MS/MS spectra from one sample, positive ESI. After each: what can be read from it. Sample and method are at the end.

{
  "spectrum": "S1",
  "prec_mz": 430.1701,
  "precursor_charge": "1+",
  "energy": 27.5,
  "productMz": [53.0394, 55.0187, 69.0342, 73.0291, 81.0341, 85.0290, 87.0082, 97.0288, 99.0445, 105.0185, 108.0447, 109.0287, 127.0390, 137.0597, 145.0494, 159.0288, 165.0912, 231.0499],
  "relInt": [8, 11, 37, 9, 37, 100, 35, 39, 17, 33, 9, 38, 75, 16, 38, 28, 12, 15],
  "assignment": ["C4H5+", "C3H3O+", "C4H5O+", "C3H5O2+", "C5H5O+", "C4H5O2+", "C3H3O3+", "C5H5O2+", "C5H7O2+", "C3H5O4+", "", "C6H5O2+", "C6H7O3+", "C8H9O2+", "C6H9O4+", "C6H7O5+", "C10H13O2+", "C9H11O7+"]
}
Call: C19H28NO10+; most likely C19H24O10 as [M+NH4]+. No structure assigned.
Candidates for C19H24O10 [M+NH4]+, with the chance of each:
  C=CCc1ccc(OC2OC(COC(=O)CC(=O)O)C(O)C(O)C2O)c(OC)c1 (26%)
  other (74%)

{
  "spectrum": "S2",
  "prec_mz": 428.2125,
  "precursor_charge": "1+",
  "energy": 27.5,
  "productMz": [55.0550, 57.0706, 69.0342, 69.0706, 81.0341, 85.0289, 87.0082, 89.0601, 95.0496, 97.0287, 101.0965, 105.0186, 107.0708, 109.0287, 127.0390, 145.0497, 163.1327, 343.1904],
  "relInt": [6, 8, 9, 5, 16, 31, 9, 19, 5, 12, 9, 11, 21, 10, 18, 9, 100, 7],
  "assignment": ["C4H7+", "C4H9+", "C4H5O+", "C5H9+", "C5H5O+", "C4H5O2+", "C3H3O3+", "C4H9O2+", "C6H7O+", "C5H5O2+", "C6H13O+", "C3H5O4+", "C4H11O3+", "C6H5O2+", "C6H7O3+", "C6H9O4+", "C8H19O3+", ""]
}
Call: C17H34NO11+; most likely C17H30O11 as [M+NH4]+. No structure assigned. Class: Organooxygen compounds.
Candidates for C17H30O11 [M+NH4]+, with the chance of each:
  CCCCOCCOCCOC1OC(COC(=O)CC(=O)O)C(O)C(O)C1O (in silico) (22%)
  other (78%)

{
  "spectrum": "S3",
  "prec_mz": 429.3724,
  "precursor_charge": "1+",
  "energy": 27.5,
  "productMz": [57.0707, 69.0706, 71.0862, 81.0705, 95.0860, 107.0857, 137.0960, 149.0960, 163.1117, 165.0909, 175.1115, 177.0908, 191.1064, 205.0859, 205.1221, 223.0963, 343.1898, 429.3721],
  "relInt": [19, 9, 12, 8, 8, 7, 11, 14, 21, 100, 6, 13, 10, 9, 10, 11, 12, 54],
  "assignment": ["C4H9+", "C5H9+", "C5H11+", "C6H9+", "C7H11+", "C8H11+", "C9H13O+", "C10H13O+", "C11H15O+", "C10H13O2+", "C12H15O+", "C11H13O2+", "C12H15O2+", "", "C13H17O2+", "", "", "C29H49O2+ (precursor)"]
}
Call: The ion is C29H49O2+. Class: Prenol lipids.

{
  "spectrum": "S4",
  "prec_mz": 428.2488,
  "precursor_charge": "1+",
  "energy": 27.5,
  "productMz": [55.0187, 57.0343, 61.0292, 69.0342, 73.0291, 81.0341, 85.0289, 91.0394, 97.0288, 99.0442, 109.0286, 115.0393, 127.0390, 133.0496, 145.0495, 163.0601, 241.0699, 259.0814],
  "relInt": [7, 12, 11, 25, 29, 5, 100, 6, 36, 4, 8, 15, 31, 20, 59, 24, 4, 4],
  "assignment": ["C3H3O+", "C3H5O+", "C2H5O2+", "C4H5O+", "C3H5O2+", "C5H5O+", "C4H5O2+", "C3H7O3+", "C5H5O2+", "C5H7O2+", "C6H5O2+", "C5H7O3+", "C6H7O3+", "C5H9O4+", "C6H9O4+", "C6H11O5+", "", ""]
}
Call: C18H38NO10+; most likely C18H34O10 as [M+NH4]+. No structure assigned.
Candidates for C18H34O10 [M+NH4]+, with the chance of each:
  CCCCCCCOC1OC(COC2OCC(O)C(O)C2O)C(O)C(O)C1O (in silico) (20%)
  other (80%)

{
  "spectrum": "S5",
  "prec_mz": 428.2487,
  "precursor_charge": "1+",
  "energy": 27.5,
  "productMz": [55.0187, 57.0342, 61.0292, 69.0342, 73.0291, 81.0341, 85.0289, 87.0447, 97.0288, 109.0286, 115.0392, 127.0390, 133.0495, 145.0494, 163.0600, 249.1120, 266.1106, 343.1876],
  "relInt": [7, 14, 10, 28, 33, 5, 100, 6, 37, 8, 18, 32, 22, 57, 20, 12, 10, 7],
  "assignment": ["C3H3O+", "C3H5O+", "C2H5O2+", "C4H5O+", "C3H5O2+", "C5H5O+", "C4H5O2+", "C4H7O2+", "C5H5O2+", "C6H5O2+", "C5H7O3+", "C6H7O3+", "C5H9O4+", "C6H9O4+", "C6H11O5+", "", "", ""]
}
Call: C18H38NO10+; most likely C18H34O10 as [M+NH4]+. No structure assigned. Class: Fatty Acyls.
Candidates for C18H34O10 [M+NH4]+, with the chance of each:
  CCCCCCCOC1OC(COC2OCC(O)C(O)C2O)C(O)C(O)C1O (in silico) (20%)
  other (80%)

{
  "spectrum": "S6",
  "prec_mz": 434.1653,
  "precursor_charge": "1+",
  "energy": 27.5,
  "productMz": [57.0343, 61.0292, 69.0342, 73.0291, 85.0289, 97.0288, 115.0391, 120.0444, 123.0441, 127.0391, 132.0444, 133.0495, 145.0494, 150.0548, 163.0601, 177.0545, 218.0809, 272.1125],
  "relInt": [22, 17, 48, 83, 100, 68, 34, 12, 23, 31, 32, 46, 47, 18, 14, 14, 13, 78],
  "assignment": ["C3H5O+", "C2H5O2+", "C4H5O+", "C3H5O2+", "C4H5O2+", "C5H5O2+", "C5H7O3+", "", "C7H7O2+", "C6H7O3+", "", "C5H9O4+", "C6H9O4+", "C8H8NO2+", "C6H11O5+", "C10H9O3+", "C12H12NO3+", "C12H18NO6+"]
}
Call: The ion is C18H28NO11+. Class: Organooxygen compounds.

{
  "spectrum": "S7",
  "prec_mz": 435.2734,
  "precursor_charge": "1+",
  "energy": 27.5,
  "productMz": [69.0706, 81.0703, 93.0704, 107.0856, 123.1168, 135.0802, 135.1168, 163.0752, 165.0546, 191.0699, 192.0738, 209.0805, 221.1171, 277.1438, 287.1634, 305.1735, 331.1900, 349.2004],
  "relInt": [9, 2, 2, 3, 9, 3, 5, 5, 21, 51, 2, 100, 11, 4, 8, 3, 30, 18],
  "assignment": ["C5H9+", "", "", "", "C9H15+", "", "C10H15+", "C10H11O2+", "C9H9O3+", "C11H11O3+", "", "C11H13O4+", "C13H17O3+", "", "C18H23O3+", "", "C20H27O4+", "C20H29O5+ (C5H10O lost)"]
}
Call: The ion is C25H39O6+.

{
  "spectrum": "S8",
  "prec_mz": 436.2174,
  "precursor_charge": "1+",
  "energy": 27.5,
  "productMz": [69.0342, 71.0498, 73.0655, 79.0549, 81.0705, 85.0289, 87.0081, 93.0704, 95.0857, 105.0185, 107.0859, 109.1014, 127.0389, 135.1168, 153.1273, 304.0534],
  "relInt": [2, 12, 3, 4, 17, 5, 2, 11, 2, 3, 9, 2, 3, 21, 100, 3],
  "assignment": ["", "C4H7O+", "", "", "C6H9+", "C4H5O2+", "", "C7H9+", "", "", "C8H11+", "", "", "C10H15+", "C10H17O+", ""]
}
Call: C19H34NO10+; most likely C19H30O10 as [M+NH4]+. No structure assigned.

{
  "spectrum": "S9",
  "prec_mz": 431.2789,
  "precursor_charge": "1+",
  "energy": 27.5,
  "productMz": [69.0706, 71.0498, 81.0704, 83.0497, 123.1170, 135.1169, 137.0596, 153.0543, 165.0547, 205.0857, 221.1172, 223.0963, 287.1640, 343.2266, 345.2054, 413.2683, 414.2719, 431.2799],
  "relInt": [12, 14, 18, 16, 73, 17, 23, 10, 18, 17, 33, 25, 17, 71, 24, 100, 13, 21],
  "assignment": ["C5H9+", "C4H7O+", "C6H9+", "C5H7O+", "C9H15+", "C10H15+", "C8H9O2+", "C8H9O3+", "C9H9O3+", "C12H13O3+", "C13H17O3+", "C12H15O4+", "C18H23O3+", "C22H31O3+ (C4H8O2 lost)", "C21H29O4+ (C5H10O lost)", "C26H37O4+ (H2O lost)", "", "C26H39O5+ (precursor)"]
}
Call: The ion is C26H39O5+.

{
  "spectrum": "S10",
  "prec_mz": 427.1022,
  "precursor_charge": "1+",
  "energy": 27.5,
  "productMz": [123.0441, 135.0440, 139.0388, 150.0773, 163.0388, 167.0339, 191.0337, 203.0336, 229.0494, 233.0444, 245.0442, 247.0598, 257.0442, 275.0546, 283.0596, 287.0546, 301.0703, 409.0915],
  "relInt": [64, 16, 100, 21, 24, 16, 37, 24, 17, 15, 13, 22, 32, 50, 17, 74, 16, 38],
  "assignment": ["C7H7O2+", "C8H7O2+", "C7H7O3+", "", "C9H7O3+", "C8H7O4+", "C10H7O4+", "C11H7O4+", "C13H9O4+", "C12H9O5+", "C13H9O5+", "C13H11O5+", "C14H9O5+", "C14H11O6+", "C16H11O5+", "C15H11O6+", "C16H13O6+", "C22H17O8+ (H2O lost)"]
}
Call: The ion is C22H19O9+.

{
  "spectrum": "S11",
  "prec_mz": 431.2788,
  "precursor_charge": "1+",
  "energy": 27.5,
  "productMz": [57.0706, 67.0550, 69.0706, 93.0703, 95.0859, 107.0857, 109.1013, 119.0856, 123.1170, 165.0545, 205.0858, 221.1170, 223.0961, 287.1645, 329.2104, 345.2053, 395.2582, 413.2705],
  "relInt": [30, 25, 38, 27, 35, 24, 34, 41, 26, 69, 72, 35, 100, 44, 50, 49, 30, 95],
  "assignment": ["C4H9+", "C5H7+", "C5H9+", "C7H9+", "C7H11+", "C8H11+", "C8H13+", "C9H11+", "C9H15+", "C9H9O3+", "C12H13O3+", "C13H17O3+", "C12H15O4+", "C18H23O3+", "C21H29O3+", "C21H29O4+ (C5H10O lost)", "C26H35O3+ (2 H2O lost)", "C26H37O4+ (H2O lost)"]
}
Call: The ion is C26H39O5+.

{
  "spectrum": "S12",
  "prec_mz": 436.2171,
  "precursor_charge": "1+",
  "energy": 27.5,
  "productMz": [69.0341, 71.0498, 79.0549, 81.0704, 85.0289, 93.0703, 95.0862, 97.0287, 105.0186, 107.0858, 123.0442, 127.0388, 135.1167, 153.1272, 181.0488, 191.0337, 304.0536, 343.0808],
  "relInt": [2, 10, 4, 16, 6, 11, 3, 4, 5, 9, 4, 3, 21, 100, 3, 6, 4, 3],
  "assignment": ["", "C4H7O+", "C6H7+", "C6H9+", "C4H5O2+", "C7H9+", "", "", "C3H5O4+", "C8H11+", "C7H7O2+", "", "C10H15+", "C10H17O+", "", "C10H7O4+", "", ""]
}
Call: C19H34NO10+; most likely C19H30O10 as [M+NH4]+. No structure assigned.

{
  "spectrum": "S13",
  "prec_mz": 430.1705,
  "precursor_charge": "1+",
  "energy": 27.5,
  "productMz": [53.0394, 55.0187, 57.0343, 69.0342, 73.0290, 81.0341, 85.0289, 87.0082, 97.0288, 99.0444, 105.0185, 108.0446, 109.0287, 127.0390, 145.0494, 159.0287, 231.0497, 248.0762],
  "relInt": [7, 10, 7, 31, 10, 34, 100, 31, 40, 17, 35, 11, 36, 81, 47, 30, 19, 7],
  "assignment": ["C4H5+", "C3H3O+", "C3H5O+", "C4H5O+", "C3H5O2+", "C5H5O+", "C4H5O2+", "C3H3O3+", "C5H5O2+", "C5H7O2+", "C3H5O4+", "C6H6NO+", "C6H5O2+", "C6H7O3+", "C6H9O4+", "C6H7O5+", "C9H11O7+", ""]
}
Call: Level 3: related to the [M+NH4]+ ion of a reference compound, Cc1cc(OC2OC(COC(=O)CC(=O)O)C(O)C(O)C2O)c(C(C)C)cc1O, with -H2 (-2.0157 Da). Likely C19H24O10, observed as [M+NH4]+.

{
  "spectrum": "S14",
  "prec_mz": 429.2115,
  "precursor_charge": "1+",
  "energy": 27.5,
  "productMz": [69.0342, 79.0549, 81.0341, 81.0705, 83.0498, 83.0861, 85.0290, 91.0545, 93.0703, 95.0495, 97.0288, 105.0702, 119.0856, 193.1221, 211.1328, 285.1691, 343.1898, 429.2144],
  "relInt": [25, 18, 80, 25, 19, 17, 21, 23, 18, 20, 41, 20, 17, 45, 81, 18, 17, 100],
  "assignment": ["C4H5O+", "C6H7+", "C5H5O+", "C6H9+", "C5H7O+", "C6H11+", "C4H5O2+", "C7H7+", "C7H9+", "C6H7O+", "C5H5O2+", "C8H9+", "C9H11+", "C12H17O2+", "C12H19O3+", "C15H25O5+", "", "C21H33O9+ (precursor)"]
}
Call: The ion is C21H33O9+.

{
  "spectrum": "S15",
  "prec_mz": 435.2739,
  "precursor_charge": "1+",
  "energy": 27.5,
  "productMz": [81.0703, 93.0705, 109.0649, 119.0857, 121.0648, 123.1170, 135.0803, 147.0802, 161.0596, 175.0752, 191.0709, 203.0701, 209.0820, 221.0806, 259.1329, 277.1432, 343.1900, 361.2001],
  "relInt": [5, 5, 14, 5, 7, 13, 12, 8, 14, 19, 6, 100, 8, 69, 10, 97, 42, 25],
  "assignment": ["C6H9+", "C7H9+", "C7H9O+", "C9H11+", "C8H9O+", "C9H15+", "C9H11O+", "C10H11O+", "C10H9O2+", "C11H11O2+", "C11H11O3+", "C12H11O3+", "C11H13O4+", "C12H13O4+", "C16H19O3+", "C16H21O4+", "", "C21H29O5+ (C4H10O lost)"]
}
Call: The ion is C25H39O6+.

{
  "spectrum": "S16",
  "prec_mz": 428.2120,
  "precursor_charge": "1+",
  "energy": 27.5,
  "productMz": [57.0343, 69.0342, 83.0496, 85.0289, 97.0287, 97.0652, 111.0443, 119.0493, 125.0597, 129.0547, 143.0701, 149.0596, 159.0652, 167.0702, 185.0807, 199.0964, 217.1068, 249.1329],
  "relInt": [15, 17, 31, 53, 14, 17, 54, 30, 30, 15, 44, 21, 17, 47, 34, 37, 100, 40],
  "assignment": ["C3H5O+", "C4H5O+", "C5H7O+", "C4H5O2+", "C5H5O2+", "C6H9O+", "C6H7O2+", "C8H7O+", "C7H9O2+", "C6H9O3+", "C7H11O3+", "C9H9O2+", "C7H11O4+", "C9H11O3+", "C9H13O4+", "C10H15O4+", "C10H17O5+", "C11H21O6+"]
}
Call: C17H34NO11+; most likely C17H30O11 as [M+NH4]+. No structure assigned.

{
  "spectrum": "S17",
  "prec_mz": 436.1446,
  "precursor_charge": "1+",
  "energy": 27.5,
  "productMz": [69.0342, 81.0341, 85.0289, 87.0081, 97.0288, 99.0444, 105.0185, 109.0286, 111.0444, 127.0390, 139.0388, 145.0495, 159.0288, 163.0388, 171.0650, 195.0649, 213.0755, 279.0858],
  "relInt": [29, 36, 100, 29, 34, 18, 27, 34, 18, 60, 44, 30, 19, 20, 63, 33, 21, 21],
  "assignment": ["C4H5O+", "C5H5O+", "C4H5O2+", "C3H3O3+", "C5H5O2+", "C5H7O2+", "C3H5O4+", "C6H5O2+", "C6H7O2+", "C6H7O3+", "C7H7O3+", "C6H9O4+", "C6H7O5+", "C9H7O3+", "C8H11O4+", "C10H11O4+", "C10H13O5+", "C14H15O6+"]
}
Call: The ion is C17H26NO12+.

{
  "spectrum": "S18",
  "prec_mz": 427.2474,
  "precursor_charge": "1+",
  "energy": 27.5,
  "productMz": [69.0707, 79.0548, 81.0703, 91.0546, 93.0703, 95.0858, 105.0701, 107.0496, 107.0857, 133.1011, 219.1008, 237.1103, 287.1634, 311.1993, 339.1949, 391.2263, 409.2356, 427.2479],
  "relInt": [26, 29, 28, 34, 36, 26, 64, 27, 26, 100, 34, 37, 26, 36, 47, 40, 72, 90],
  "assignment": ["C5H9+", "C6H7+", "C6H9+", "C7H7+", "C7H9+", "C7H11+", "C8H9+", "C7H7O+", "C8H11+", "C10H13+", "", "", "C18H23O3+", "", "C22H27O3+ (C4H8O2 lost)", "C26H31O3+ (2 H2O lost)", "", "C26H35O5+ (precursor)"]
}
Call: The ion is C26H35O5+.
Candidates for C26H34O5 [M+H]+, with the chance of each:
  Dihydro-7-desacetyldeoxygedunin, CC1(C)C(=O)CCC2(C)C1CC(O)C1(C)C3=CC(=O)OC(c4ccoc4)C3(C)CCC21 (28%)
  Wortmannilactone F, CC(=CC=CC=CC=CC1(C)C2OC(=O)C1(C)C(=O)C2C)C1OC(C)C(C)(O)C=C1C (17%)
  CC1(C)OC(=O)C=CC2(C)C1CC(O)C1(C)C2CCC2(C)C(c3ccoc3)CC(=O)C21 (7%)
  Wortmannilactone N, CC1=CC(C)(O)C(C(C)=CC=CC=CC=CC2(C)C3OC(=O)C2(C)C(=O)C3C)OC1C (6%)
  Varilactone A, CC1=CC2(C)OC(C)C(C)(O)C2C1C=CC=CC=CC1(C)C2OC(=O)C1(C)C(=O)C2C (3%)
  other (39%)

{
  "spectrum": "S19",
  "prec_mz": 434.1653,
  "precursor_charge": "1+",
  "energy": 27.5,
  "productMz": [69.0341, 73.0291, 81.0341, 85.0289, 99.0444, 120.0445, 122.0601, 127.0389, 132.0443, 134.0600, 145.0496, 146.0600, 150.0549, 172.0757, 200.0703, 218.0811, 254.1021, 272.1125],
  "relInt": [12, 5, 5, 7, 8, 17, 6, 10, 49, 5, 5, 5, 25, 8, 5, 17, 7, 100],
  "assignment": ["C4H5O+", "C3H5O2+", "C5H5O+", "C4H5O2+", "C5H7O2+", "C7H6NO+", "C7H8NO+", "C6H7O3+", "C8H6NO+", "C8H8NO+", "C6H9O4+", "C9H8NO+", "C8H8NO2+", "C11H10NO+", "C12H10NO2+", "C12H12NO3+", "C12H16NO5+", "C12H18NO6+"]
}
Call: The ion is C18H28NO11+.

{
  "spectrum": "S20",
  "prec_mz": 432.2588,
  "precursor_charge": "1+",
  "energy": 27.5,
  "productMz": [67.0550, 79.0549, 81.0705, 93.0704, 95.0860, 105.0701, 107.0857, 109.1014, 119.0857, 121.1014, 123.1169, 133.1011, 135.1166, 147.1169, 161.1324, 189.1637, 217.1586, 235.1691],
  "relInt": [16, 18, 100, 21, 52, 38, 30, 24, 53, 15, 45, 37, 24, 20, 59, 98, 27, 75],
  "assignment": ["C5H7+", "C6H7+", "C6H9+", "C7H9+", "C7H11+", "C8H9+", "C8H11+", "C8H13+", "C9H11+", "C9H13+", "C9H15+", "C10H13+", "C10H15+", "C11H15+", "C12H17+", "C14H21+", "C15H21O+", "C15H23O2+"]
}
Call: C21H38NO8+; most likely C21H34O8 as [M+NH4]+. No structure assigned. Class: Prenol lipids.

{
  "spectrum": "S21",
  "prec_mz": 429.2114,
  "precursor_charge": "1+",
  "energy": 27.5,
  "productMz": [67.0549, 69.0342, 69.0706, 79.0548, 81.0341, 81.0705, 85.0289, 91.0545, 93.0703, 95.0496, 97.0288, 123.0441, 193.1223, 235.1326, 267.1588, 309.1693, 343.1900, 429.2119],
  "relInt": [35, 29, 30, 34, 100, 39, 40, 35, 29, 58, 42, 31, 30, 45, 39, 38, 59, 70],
  "assignment": ["C5H7+", "C4H5O+", "C5H9+", "C6H7+", "C5H5O+", "C6H9+", "C4H5O2+", "C7H7+", "C7H9+", "C6H7O+", "C5H5O2+", "C7H7O2+", "C12H17O2+", "C14H19O3+", "C15H23O4+", "C17H25O5+", "", "C21H33O9+ (precursor)"]
}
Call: The ion is C21H33O9+.

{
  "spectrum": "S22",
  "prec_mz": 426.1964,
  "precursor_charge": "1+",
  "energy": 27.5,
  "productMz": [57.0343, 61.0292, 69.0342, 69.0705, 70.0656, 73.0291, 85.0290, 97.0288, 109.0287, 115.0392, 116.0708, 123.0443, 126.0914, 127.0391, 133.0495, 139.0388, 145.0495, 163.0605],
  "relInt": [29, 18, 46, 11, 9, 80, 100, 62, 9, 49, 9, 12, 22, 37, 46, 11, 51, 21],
  "assignment": ["C3H5O+", "C2H5O2+", "C4H5O+", "C5H9+", "", "C3H5O2+", "C4H5O2+", "C5H5O2+", "C6H5O2+", "C5H7O3+", "", "C7H7O2+", "", "C6H7O3+", "C5H9O4+", "C7H7O3+", "C6H9O4+", "C6H11O5+"]
}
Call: The ion is C17H32NO11+.

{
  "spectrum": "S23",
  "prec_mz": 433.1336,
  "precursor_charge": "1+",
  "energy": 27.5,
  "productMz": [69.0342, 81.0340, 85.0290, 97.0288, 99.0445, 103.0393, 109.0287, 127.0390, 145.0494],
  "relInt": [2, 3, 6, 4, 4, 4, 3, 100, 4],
  "assignment": ["", "", "C4H5O2+", "C5H5O2+", "", "", "", "C6H7O3+", "C6H9O4+"]
}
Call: C18H25O12+; most likely C18H24O12 as [M+H]+. No structure assigned.
Candidates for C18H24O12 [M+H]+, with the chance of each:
  Licoagroside B, Cc1occc(=O)c1OC1OC(COC(=O)CC(C)(O)CC(=O)O)C(O)C(O)C1O (30%)
  other (70%)

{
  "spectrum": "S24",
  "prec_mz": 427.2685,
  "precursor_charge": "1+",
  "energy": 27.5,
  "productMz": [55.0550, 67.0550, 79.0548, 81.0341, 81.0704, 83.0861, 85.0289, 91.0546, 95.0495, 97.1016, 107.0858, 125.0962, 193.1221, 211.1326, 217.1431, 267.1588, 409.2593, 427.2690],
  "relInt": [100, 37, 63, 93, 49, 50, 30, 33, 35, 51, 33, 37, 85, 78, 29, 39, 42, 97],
  "assignment": ["C4H7+", "C5H7+", "C6H7+", "C5H5O+", "C6H9+", "C6H11+", "C4H5O2+", "C7H7+", "C6H7O+", "C7H13+", "C8H11+", "C8H13O+", "C12H17O2+", "C12H19O3+", "C11H21O4+", "C15H23O4+", "C23H37O6+ (H2O lost)", "C23H39O7+ (precursor)"]
}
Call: The ion is C23H39O7+.

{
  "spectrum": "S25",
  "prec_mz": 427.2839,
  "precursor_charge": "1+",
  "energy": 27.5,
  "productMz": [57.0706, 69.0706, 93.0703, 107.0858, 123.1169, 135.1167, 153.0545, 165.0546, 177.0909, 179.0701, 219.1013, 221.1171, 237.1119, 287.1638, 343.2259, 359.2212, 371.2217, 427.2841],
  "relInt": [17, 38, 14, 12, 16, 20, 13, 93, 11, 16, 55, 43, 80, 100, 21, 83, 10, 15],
  "assignment": ["C4H9+", "C5H9+", "C7H9+", "C8H11+", "C9H15+", "C10H15+", "C8H9O3+", "C9H9O3+", "C11H13O2+", "C10H11O3+", "C13H15O3+", "C13H17O3+", "C13H17O4+", "C18H23O3+", "C22H31O3+ (C5H8O lost)", "C22H31O4+ (C5H8 lost)", "C23H31O4+ (C4H8 lost)", "C27H39O4+ (precursor)"]
}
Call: The ion is C27H39O4+.

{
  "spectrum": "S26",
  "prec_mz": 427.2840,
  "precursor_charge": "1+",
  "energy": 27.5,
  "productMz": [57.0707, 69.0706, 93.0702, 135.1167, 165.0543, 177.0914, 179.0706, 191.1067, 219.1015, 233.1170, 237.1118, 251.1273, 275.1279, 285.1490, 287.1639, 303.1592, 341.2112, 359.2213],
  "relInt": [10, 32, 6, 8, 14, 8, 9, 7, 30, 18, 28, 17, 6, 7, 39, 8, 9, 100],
  "assignment": ["C4H9+", "C5H9+", "C7H9+", "C10H15+", "C9H9O3+", "C11H13O2+", "C10H11O3+", "C12H15O2+", "C13H15O3+", "C14H17O3+", "C13H17O4+", "C14H19O4+", "C16H19O4+", "C18H21O3+", "C18H23O3+", "C18H23O4+", "C22H29O3+ (C5H10O lost)", "C22H31O4+ (C5H8 lost)"]
}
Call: The ion is C27H39O4+.

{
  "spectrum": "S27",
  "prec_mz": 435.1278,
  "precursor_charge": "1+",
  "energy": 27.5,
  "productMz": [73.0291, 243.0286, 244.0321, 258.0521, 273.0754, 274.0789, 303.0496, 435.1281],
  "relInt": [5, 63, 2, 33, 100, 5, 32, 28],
  "assignment": ["C3H5O2+", "C13H7O5+", "", "C14H10O5+•", "C15H13O5+", "", "C15H11O7+", "C21H23O10+ (precursor)"]
}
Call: C21H23O10+; most likely C21H22O10 as [M+H]+. No structure assigned.
Candidates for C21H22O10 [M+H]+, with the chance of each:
  COc1ccc(OC)c2c(=O)c3cc(OC4OC(CO)C(O)C(O)C4O)ccc3oc12 (in silico) (8%)
  COc1c(OC2OC(CO)C(O)C(O)C2O)cc(OC)c2c(=O)c3ccccc3oc12 (in silico) (6%)
  COc1c(OC2OC(CO)C(O)C(O)C2O)ccc2c1oc(=O)c1cccc(OC)c12 (3%)
  other (83%)

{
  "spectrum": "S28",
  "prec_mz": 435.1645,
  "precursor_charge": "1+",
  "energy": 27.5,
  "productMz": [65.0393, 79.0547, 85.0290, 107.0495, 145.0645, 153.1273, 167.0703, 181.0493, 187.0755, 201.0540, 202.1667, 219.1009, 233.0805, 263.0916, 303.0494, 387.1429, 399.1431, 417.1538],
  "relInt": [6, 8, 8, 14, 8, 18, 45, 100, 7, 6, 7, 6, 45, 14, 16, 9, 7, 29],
  "assignment": ["C5H5+", "C6H7+", "C4H5O2+", "C7H7O+", "C10H9O+", "C10H17O+", "C9H11O3+", "C9H9O4+", "C12H11O2+", "C12H9O3+", "", "C13H15O3+", "C13H13O4+", "C14H15O5+", "C15H11O7+", "C21H23O7+ (CH4O2 lost)", "C22H23O7+ (2 H2O lost)", "C22H25O8+ (H2O lost)"]
}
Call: C22H27O9+; most likely C22H26O9 as [M+H]+. No structure assigned.
Candidates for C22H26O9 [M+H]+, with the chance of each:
  Ciwujiatone, COc1cc(C(=O)C2COC(c3cc(OC)c(O)c(OC)c3)C2CO)cc(OC)c1O (45%)
  other (55%)

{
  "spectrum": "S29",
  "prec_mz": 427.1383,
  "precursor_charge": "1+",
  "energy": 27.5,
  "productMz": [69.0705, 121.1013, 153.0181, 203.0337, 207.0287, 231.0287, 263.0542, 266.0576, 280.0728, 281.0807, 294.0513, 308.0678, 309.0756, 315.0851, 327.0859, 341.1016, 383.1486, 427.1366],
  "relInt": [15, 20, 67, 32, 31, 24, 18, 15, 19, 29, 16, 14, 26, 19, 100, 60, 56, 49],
  "assignment": ["C5H9+", "C9H13+", "C7H5O4+", "C11H7O4+", "C10H7O5+", "C12H7O5+", "C13H11O6+", "C16H10O4+•", "C17H12O4+•", "C17H13O4+", "", "C18H12O5+•", "C18H13O5+", "", "C18H15O6+", "C19H17O6+ (C4H6O2 lost)", "C22H23O6+ (CO2 lost)", "C23H23O8+ (precursor)"]
}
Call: The ion is C23H23O8+.

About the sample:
Species named by the depositors: Hypericum longistylum
Mass spectrometer: Q Exactive
Dataset: Reference metabolome of Hypericum longistylum, several tissues, redundant spectra removed
